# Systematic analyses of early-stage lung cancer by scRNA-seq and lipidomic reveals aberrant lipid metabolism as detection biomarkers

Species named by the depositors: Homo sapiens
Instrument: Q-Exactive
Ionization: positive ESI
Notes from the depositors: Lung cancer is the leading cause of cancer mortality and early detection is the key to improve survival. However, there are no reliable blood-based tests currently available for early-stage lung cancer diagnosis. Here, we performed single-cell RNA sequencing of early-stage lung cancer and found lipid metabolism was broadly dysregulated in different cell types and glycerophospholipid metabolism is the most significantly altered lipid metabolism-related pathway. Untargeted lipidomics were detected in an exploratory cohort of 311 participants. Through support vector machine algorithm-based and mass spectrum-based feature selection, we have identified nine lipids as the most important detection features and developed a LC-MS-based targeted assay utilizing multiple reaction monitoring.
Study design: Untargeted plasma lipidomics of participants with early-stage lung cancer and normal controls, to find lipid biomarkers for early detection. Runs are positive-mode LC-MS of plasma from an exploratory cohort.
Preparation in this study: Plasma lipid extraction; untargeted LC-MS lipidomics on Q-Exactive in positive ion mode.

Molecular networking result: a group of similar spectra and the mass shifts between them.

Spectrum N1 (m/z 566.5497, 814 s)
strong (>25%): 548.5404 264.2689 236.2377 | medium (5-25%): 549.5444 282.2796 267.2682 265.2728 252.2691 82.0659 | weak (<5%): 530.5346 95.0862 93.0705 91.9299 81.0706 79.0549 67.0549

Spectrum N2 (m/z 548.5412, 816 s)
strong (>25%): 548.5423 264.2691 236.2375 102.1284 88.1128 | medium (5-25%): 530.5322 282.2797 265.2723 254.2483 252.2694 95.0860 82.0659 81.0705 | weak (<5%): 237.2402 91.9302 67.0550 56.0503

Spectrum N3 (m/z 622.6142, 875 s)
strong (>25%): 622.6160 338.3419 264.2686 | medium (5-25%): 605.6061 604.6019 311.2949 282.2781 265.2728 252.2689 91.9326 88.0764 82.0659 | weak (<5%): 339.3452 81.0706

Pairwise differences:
N1 to N3: +56.0645, +C4H8
N2 to N1: +18.0085, +H2O

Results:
N1: Head-group and chain ions give ceramide: Cer 18:1;O2/18:0, C36H71NO3, [M+H]+.
N3: Cer 18:1;O2/22:0, C40H79NO3, [M+H]+; ceramide by its class-specific fragments. Double-bond positions are not determined.
N2: Assigned ions: 264.2691 C18H34N+, 236.2375 C16H30N+, 102.1284 C6H16N+. The ion is C36H70NO2+. Class: Sphingolipids. Co-elutes with N1, which gives this ion as a fragment: possibly formed in the source.
